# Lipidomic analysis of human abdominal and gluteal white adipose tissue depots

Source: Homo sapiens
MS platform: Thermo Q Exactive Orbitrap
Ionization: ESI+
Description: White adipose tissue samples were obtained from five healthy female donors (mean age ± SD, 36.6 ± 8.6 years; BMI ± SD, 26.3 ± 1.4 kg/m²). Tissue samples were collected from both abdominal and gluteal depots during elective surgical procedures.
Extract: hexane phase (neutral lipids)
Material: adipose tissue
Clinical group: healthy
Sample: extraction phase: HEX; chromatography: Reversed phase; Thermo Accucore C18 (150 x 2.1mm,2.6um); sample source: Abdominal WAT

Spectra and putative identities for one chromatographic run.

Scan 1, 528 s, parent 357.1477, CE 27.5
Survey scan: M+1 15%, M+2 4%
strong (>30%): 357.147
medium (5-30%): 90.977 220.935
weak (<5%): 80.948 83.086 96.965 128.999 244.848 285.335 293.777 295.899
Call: No confident match or formula.

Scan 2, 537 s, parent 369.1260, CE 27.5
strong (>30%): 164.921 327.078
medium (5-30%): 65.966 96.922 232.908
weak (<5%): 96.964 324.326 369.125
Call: C21H22O4P+; most likely C21H21O4P as [M+H]+. No structure assigned.
Structure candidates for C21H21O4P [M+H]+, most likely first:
  2-Isopropylphenyl diphenyl phosphate, CC(C)c1ccccc1OP(=O)(Oc1ccccc1)Oc1ccccc1 (0.24)
  diphenyl (4-propan-2-ylphenyl) phosphate, CC(C)c1ccc(OP(=O)(Oc2ccccc2)Oc2ccccc2)cc1 (0.07)
  other (0.69)
Assigned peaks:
  369.125: C21H22O4P+ precursor
  327.078: C18H16O4P+ loss of C3H6

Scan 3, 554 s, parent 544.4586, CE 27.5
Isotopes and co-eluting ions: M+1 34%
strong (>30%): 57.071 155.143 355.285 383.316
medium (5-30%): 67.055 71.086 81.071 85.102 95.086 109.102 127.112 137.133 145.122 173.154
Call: C31H62NO6+; most likely C31H58O6 as [M+NH4]+. No structure assigned.
Assigned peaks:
  383.316: C23H43O4+
  355.285: C21H39O4+
  173.154: C10H21O2+
  155.143: C10H19O+
  145.122: C8H17O2+
  137.133: C10H17+
  127.112: C8H15O+
  109.102: C8H13+
  95.086: C7H11+
  85.102: C6H13+
  81.071: C6H9+
  71.086: C5H11+
  67.055: C5H7+
  57.071: C4H9+

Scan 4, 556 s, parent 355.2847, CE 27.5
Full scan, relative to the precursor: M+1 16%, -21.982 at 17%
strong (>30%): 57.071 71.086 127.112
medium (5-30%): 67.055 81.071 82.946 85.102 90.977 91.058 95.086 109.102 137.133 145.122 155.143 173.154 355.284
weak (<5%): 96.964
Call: The ion is C21H39O4+. Possibly formed in the source.
Assigned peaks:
  355.284: C21H39O4+ precursor
  173.154: C10H21O2+
  155.143: C10H19O+
  145.122: C8H17O2+
  137.133: C10H17+
  127.112: C8H15O+
  109.102: C8H13+
  95.086: C7H11+
  85.102: C6H13+
  81.071: C6H9+
  71.086: C5H11+
  67.055: C5H7+
  57.071: C4H9+

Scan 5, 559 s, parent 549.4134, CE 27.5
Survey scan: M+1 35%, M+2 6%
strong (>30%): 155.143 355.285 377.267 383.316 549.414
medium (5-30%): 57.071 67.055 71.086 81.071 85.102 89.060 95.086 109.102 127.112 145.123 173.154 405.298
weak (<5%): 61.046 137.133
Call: C31H58NaO6+; most likely C31H58O6 as [M+Na]+. No structure assigned.
Assigned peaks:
  549.414: C31H58NaO6+ precursor
  405.298: C23H42NaO4+
  377.267: C21H38NaO4+
  355.285: C21H39O4+
  173.154: C10H21O2+
  155.143: C10H19O+
  145.123: C8H17O2+
  137.133: C10H17+
  127.112: C8H15O+
  109.102: C8H13+
  95.086: C7H11+
  85.102: C6H13+
  81.071: C6H9+
  71.086: C5H11+
  67.055: C5H7+
  57.071: C4H9+

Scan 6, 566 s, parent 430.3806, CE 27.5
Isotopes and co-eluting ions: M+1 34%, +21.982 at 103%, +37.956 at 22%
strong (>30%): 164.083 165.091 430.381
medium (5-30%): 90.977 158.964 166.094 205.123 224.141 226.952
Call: No confident match or formula.

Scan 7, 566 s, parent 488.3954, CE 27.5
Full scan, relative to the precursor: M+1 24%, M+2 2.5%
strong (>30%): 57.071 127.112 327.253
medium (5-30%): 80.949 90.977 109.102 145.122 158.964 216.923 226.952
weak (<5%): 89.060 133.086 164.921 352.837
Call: Tentative composition C27H54NO6+.
Assigned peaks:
  327.253: C19H35O4+
  145.122: C8H17O2+
  127.112: C8H15O+
  109.102: C8H13+
  57.071: C4H9+

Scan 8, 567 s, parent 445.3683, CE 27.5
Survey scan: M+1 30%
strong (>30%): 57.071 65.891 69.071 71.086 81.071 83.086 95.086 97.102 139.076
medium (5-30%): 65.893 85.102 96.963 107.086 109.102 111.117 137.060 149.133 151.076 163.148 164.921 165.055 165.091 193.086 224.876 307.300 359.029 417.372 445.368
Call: The ion is C29H49O3+.
Structure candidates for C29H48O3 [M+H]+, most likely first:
  CC(=CC(=O)c1c(C)c(O)c(C)c(C)c1O)CCCC(C)CCCC(C)CCCC(C)C (0.06)
  CC(=CCC1=C(C)C(=O)C2(C)OC2(C)C1=O)CCCC(C)CCCC(C)CCCC(C)C (0.03)
  Cc1c(C)c2c(c(C=O)c1O)CCC(C)(CCCC(C)CCCC(C)CCCC(C)C)O2 (0.03)
  Cc1cc2c(c(C)c1O)C(=O)CC(C)(CCCC(C)CCCC(C)CCCCC(C)C)O2 (in silico) (0.03)
  other (0.85)
Assigned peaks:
  445.368: C29H49O3+ precursor
  193.086: C11H13O3+
  165.091: C10H13O2+
  165.055: C9H9O3+
  163.148: C12H19+
  151.076: C9H11O2+
  149.133: C11H17+
  139.076: C8H11O2+
  137.060: C8H9O2+
  111.117: C8H15+
  109.102: C8H13+
  107.086: C8H11+
  97.102: C7H13+
  95.086: C7H11+
  85.102: C6H13+
  83.086: C6H11+
  81.071: C6H9+
  71.086: C5H11+
  69.071: C5H9+
  57.071: C4H9+

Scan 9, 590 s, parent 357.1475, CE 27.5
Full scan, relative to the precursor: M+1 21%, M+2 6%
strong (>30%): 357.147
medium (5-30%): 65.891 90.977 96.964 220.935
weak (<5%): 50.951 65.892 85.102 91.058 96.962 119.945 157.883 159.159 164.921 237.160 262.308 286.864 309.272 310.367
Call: No annotation.

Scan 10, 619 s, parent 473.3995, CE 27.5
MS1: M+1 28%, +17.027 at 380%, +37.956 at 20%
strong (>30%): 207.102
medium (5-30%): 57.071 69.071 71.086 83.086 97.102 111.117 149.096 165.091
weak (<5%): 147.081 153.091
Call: [M+H]+ of alpha-TOCHOPHERYL ACETATE (C31H52O3); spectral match. CC(=O)Oc1c(C)c(C)c2c(c1C)CCC(C)(CCCC(C)CCCC(C)CCCC(C)C)O2 Chain isomers are possible.
Assigned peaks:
  207.102: C12H15O3+
  165.091: C10H13O2+
  153.091: C9H13O2+
  149.096: C10H13O+
  147.081: C10H11O+
  111.117: C8H15+
  97.102: C7H13+
  83.086: C6H11+
  71.086: C5H11+
  69.071: C5H9+
  57.071: C4H9+

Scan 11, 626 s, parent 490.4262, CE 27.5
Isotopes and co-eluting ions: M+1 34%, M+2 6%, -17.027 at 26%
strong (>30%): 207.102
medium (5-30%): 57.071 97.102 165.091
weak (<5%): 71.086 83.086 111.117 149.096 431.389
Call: Neutral formula C31H52O3 ([M+NH4]+); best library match alpha-TOCHOPHERYL ACETATE, SMILES CC(=O)Oc1c(C)c(C)c2c(c1C)CCC(C)(CCCC(C)CCCC(C)CCCC(C)C)O2. Chain, branch and double-bond positions are not determined.
Assigned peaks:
  431.389: C29H51O2+ loss of C2H5NO
  207.102: C12H15O3+
  165.091: C10H13O2+
  149.096: C10H13O+
  111.117: C8H15+
  97.102: C7H13+
  83.086: C6H11+
  71.086: C5H11+
  57.071: C4H9+

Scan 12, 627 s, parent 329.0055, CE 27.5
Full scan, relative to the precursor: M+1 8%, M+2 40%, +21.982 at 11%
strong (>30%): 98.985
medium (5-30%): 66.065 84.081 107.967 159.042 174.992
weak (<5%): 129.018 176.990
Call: Not annotated.

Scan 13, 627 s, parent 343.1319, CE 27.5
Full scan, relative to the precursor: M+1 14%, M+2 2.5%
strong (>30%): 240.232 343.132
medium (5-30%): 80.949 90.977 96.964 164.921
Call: No confident match or formula.

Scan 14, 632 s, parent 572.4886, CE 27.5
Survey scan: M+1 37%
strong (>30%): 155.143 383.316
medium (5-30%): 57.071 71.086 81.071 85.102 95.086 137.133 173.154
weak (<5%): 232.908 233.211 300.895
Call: triacylglycerol; TG 30:0; C33H62O6; [M+NH4]+. Only the total of carbons and double bonds is known.
Assigned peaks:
  383.316: C23H43O4+
  233.211: C13H29O3+
  173.154: C10H21O2+
  155.143: C10H19O+
  137.133: C10H17+
  95.086: C7H11+
  85.102: C6H13+
  81.071: C6H9+
  71.086: C5H11+
  57.071: C4H9+

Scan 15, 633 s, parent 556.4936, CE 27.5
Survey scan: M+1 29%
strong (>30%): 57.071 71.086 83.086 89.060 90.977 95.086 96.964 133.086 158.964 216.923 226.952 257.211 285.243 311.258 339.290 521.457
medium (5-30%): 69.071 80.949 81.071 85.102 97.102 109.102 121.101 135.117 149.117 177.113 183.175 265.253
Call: diacylglycerol; DG 30:1; C33H62O5; [M+NH4]+.
Assigned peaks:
  521.457: C33H61O4+ loss of H2O + NH3
  339.290: C21H39O3+
  311.258: C19H35O3+
  285.243: C17H33O3+
  265.253: C18H33O+
  257.211: C15H29O3+
  183.175: C12H23O+
  149.117: C7H17O3+
  109.102: C8H13+
  97.102: C7H13+
  95.086: C7H11+
  85.102: C6H13+
  83.086: C6H11+
  81.071: C6H9+
  71.086: C5H11+
  69.071: C5H9+
  57.071: C4H9+

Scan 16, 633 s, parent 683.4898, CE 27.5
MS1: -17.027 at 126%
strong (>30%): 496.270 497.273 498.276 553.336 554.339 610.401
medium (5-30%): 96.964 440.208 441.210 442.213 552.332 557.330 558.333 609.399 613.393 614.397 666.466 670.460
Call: Unknown.

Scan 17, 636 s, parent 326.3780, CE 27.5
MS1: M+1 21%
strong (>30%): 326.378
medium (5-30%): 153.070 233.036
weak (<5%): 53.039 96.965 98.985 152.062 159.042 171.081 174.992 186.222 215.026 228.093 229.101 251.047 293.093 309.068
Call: Unassigned.

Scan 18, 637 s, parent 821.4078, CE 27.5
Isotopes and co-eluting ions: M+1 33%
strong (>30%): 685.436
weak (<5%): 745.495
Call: Unknown.

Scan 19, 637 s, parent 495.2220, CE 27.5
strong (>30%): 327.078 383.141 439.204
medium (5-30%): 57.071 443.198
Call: No confident match or formula.

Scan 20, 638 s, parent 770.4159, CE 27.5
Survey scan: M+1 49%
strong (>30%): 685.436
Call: Unassigned.

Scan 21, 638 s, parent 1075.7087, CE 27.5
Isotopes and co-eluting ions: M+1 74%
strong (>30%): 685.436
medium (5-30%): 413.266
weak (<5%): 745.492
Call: Unassigned.

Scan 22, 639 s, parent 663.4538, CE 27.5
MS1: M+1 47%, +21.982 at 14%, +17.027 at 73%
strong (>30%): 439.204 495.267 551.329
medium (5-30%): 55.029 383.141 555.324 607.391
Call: Neutral formula C42H63O4P ([M+H]+); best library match Tris(2,4-di-tert-butylphenyl)phosphate, SMILES CC(C)(C)c1ccc(OP(=O)(Oc2ccc(C(C)(C)C)cc2C(C)(C)C)Oc2ccc(C(C)(C)C)cc2C(C)(C)C)c(C(C)(C)C)c1.
Assigned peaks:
  607.391: C38H56O4P+ loss of C4H8
  551.329: C34H48O4P+
  495.267: C30H40O4P+
  439.204: C26H32O4P+
